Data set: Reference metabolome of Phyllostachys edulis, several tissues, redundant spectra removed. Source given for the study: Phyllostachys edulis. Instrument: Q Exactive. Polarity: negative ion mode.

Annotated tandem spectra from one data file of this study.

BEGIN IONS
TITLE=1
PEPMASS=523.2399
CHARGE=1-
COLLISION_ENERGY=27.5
59.014 100 C2H3O2-
61.988 15
71.014 96 C3H3O2-
72.993 8 C2HO3-
73.030 21 C3H5O2-
83.014 11 C4H3O2-
85.030 41 C4H5O2-
87.009 9 C3H3O3-
89.025 71 C3H5O3-
93.035 8
101.025 66 C4H5O3-
111.009 11 C5H3O3-
113.025 27 C5H5O3-
119.035 12 C4H7O4-
122.061 9
125.024 8 C6H5O3-
131.035 47 C5H7O4-
149.046 51 C5H9O5-
152.072 15
161.046 13 C6H9O5-
173.047 11 C7H9O5-
191.056 21 C7H11O6-
283.109 14
353.109 13
361.296 9
448.190 12
463.219 65 C21H35O11- (C2H4O2 lost)
492.178 26
END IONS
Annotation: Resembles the [M+HCOO]- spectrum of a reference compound (CC12CCC(C(OC3OC(COC4OCC(O)(CO)C4O)C(O)C(O)C3O)C1)C(C)(C)O2, m/z 509.2240); the precursor differs by +CH2. (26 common, 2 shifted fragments) So [M+HCOO]- of C22H38O11. Probably one more CH2 (methylated form or homolog); the site is not known. Treat the relationship as a lead only.

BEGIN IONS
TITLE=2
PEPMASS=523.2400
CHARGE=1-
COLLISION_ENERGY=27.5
57.034 3
59.014 42 C2H3O2-
71.014 42 C3H3O2-
73.030 8 C3H5O2-
83.014 4
85.030 16 C4H5O2-
87.009 6 C3H3O3-
89.024 22 C3H5O3-
93.035 63 C6H5O-
95.014 3
96.960 16
101.025 19 C4H5O3-
113.024 12 C5H5O3-
119.035 6 C4H7O4-
131.035 7 C5H7O4-
135.045 3
137.025 100 C7H5O3-
149.046 10 C5H9O5-
151.040 3
161.046 16 C6H9O5-
173.045 5 C7H9O5-
190.027 5
191.057 8 C7H11O6-
205.051 5 C11H9O4-
223.060 3
331.177 21 C16H27O7-
463.218 32 C21H35O11- (C2H4O2 lost)
487.180 4
END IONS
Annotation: Composition C23H39O13-; not identified further.

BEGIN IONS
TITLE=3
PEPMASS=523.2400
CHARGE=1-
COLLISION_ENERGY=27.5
57.034 3
59.014 42 C2H3O2-
71.014 42 C3H3O2-
73.030 8 C3H5O2-
83.014 4
85.030 16 C4H5O2-
87.009 6 C3H3O3-
89.024 22 C3H5O3-
93.035 63 C6H5O-
95.014 3
96.960 16
101.025 19 C4H5O3-
113.024 12 C5H5O3-
119.035 6 C4H7O4-
131.035 7 C5H7O4-
135.045 3
137.025 100 C7H5O3-
149.046 10 C5H9O5-
151.040 3
161.046 16 C6H9O5-
173.045 5 C7H9O5-
190.027 5
191.057 8 C7H11O6-
205.051 5 C11H9O4-
223.060 3
331.177 21 C16H27O7-
463.218 32 C21H35O11- (C2H4O2 lost)
487.180 4
END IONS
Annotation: Composition C23H39O13-; not identified further.

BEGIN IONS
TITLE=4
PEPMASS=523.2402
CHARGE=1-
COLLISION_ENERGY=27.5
57.034 5 C3H5O-
59.014 100 C2H3O2-
61.988 14
71.014 82 C3H3O2-
72.993 6
73.030 18 C3H5O2-
74.025 7
83.014 6 C4H3O2-
85.030 25 C4H5O2-
87.009 9 C3H3O3-
89.025 96 C3H5O3-
93.035 6
99.009 4 C4H3O3-
101.025 63 C4H5O3-
109.029 4
111.009 9
113.025 24 C5H5O3-
119.035 7 C4H7O4-
125.025 6 C6H5O3-
131.035 47 C5H7O4-
135.045 8
137.024 7
149.046 99 C5H9O5-
161.025 4
161.045 6 C6H9O5-
173.045 9
191.056 33 C7H11O6-
463.215 5
END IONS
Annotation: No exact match. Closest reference: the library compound, CC(C)=CCCC(C)=CCOC1OC(COC2OCC(O)(CO)C2O)C(O)C(O)C1O ([M+HCOO]- 493.2291), shifted by +30.0106 (+CH2O). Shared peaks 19, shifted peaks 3. Likely C22H38O11, observed as [M+HCOO]-. The link is tentative.

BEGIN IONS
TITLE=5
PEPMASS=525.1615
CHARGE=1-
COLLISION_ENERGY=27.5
59.014 4 C2H3O2-
71.014 8 C3H3O2-
85.030 6 C4H5O2-
93.035 6 C6H5O-
101.025 7 C4H5O3-
107.014 4
108.022 5
122.037 9
123.045 12 C7H7O2-
125.025 6 C6H5O3-
135.045 4 C8H7O2-
137.024 7 C7H5O3-
149.025 5 C8H5O3-
150.032 67 C8H6O3-•
151.004 7
152.012 10 C7H4O4-•
153.056 5 C8H9O3-
165.056 100 C9H9O3-
167.035 36 C8H7O4-
168.007 4
177.020 4 C9H5O4-
179.036 5 C9H7O4-
190.027 7
205.051 7 C11H9O4-
296.056 5
311.078 90 C14H15O8-
489.162 12
525.164 35 C24H29O13- precursor
END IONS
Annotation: C24H29O13-; most likely C24H30O13 as [M-H]-. No structure assigned.

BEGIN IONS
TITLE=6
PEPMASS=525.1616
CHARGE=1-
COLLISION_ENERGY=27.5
59.014 3
69.884 3
71.014 10 C3H3O2-
73.030 2
85.030 4
93.035 41 C6H5O-
101.025 8 C4H5O3-
113.025 4
121.030 2
136.017 5
137.025 77 C7H5O3-
153.020 2
165.020 55 C8H5O4-
167.035 2
168.043 3
179.035 3
180.043 45 C9H8O4-•
181.048 2
183.066 2
195.066 78 C10H11O4-
196.070 2
281.067 100 C13H13O7-
282.071 5
525.162 71 C24H29O13- precursor
END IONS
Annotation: C24H29O13-; most likely C24H30O13 as [M-H]-. No structure assigned. Class: Organooxygen compounds.

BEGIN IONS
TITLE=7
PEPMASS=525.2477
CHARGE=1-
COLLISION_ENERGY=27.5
59.014 15 C2H3O2-
61.988 3
71.014 7 C3H3O2-
75.009 3
78.959 2
85.030 6 C4H5O2-
93.035 4 C6H5O-
96.960 3
101.025 4 C4H5O3-
108.022 3
109.030 3
113.025 3
137.024 4 C7H5O3-
150.032 3
165.056 4
171.103 5 C9H15O3-
173.045 3
191.057 3
205.051 4 C11H9O4-
211.134 11 C12H19O3-
229.145 5 C12H21O4-
291.196 3
314.044 3
321.125 3
327.218 100 C18H31O5-
328.221 6
329.066 4
525.247 9 C24H42ClO10- precursor
END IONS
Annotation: C24H42ClO10-; most likely C24H42O10 as [M+Cl]-. No structure assigned. Class: Fatty Acyls.

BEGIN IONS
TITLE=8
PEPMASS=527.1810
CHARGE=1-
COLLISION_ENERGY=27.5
59.014 9 C2H3O2-
61.988 9
71.014 9 C3H3O2-
73.030 4 C3H5O2-
78.986 6 CH3O2S-
79.957 9
80.965 56 HO3S-
85.030 6 C4H5O2-
87.009 4 C3H3O3-
89.024 2 C3H5O3-
93.035 3 C6H5O-
94.981 13 CH3O3S-
96.960 5 HO4S-
101.024 5 C4H5O3-
106.981 3 C2H3O3S-
122.976 3 C2H3O4S-
125.025 5 C6H5O3-
134.976 4 C3H3O4S-
148.992 5 C4H5O4S-
152.986 5 C3H5O5S-
164.986 14 C4H5O5S-
173.046 2 C7H9O5-
183.139 5 C11H19O2-
191.056 3 C7H11O6-
206.997 3 C6H7O6S-
225.008 19 C6H9O7S-
299.046 2 C9H15O9S-
527.181 100 C21H35O13S- precursor
END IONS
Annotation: Composition C21H35O13S-; not identified further.

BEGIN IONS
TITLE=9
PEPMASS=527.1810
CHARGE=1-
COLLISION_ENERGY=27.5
59.014 9 C2H3O2-
61.988 9
71.014 9 C3H3O2-
73.030 4 C3H5O2-
78.986 6 CH3O2S-
79.957 9
80.965 56 HO3S-
85.030 6 C4H5O2-
87.009 4 C3H3O3-
89.024 2 C3H5O3-
93.035 3 C6H5O-
94.981 13 CH3O3S-
96.960 5 HO4S-
101.024 5 C4H5O3-
106.981 3 C2H3O3S-
122.976 3 C2H3O4S-
125.025 5 C6H5O3-
134.976 4 C3H3O4S-
148.992 5 C4H5O4S-
152.986 5 C3H5O5S-
164.986 14 C4H5O5S-
173.046 2 C7H9O5-
183.139 5 C11H19O2-
191.056 3 C7H11O6-
206.997 3 C6H7O6S-
225.008 19 C6H9O7S-
299.046 2 C9H15O9S-
527.181 100 C21H35O13S- precursor
END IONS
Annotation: Composition C21H35O13S-; not identified further.

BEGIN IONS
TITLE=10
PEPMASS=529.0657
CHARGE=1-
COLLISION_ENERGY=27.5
79.957 3
96.960 100 HO4S-
173.045 3
END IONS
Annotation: Formula only (level 4): C21H22O14S, [M-H]-.

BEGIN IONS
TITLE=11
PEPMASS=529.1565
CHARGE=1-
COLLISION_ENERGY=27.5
59.014 3
67.019 4 C4H3O-
71.014 5 C3H3O2-
93.035 26 C6H5O-
96.960 4
111.009 4
111.045 6 C6H7O2-
134.038 54 C8H6O2-•
137.025 10 C7H5O3-
149.061 5 C9H9O2-
155.035 7 C7H7O4-
167.035 3
173.046 100 C7H9O5-
178.027 31 C9H6O4-•
191.055 4
193.051 88 C10H9O4-
194.054 3
211.061 5 C10H11O5-
355.104 15 C16H19O9-
373.114 3
493.153 4
529.156 25 C23H29O14- precursor
END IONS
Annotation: C23H29O14-; most likely C23H30O14 as [M-H]-. No structure assigned.
Ranked candidates for C23H30O14 [M-H]-: COc1cc(C=CC(=O)OC2C(O)CC(O)(C(=O)O)CC2O)ccc1OC1OC(CO)C(O)C(O)C1O (in silico), p=0.13; COc1cc(C=CC(=O)OC2CC(O)(C(=O)O)CC(O)C2O)ccc1OC1OC(CO)C(O)C(O)C1O, p=0.07; something else, p=0.80

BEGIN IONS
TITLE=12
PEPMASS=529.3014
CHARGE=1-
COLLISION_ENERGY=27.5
59.014 30 C2H3O2-
61.988 10
71.014 17 C3H3O2-
72.993 5 C2HO3-
75.009 18 C2H3O3-
78.959 5
85.030 18 C4H5O2-
87.009 8 C3H3O3-
89.025 6 C3H5O3-
93.035 7 C6H5O-
95.014 8 C5H3O2-
96.960 5
99.009 7 C4H3O3-
113.025 25 C5H5O3-
133.030 11 C8H5O2-
152.996 5
153.991 5
173.046 20 C7H9O5-
175.025 4 C6H7O6-
177.019 5 C9H5O4-
178.027 4
211.134 10 C12H19O3-
249.061 22 C9H13O8-
277.218 19 C18H29O2-
279.233 100 C18H31O2-
280.238 5
343.202 4
529.302 94 C27H45O10- precursor
END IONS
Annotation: Composition C27H45O10-; not identified further. Class: Fatty Acyls.
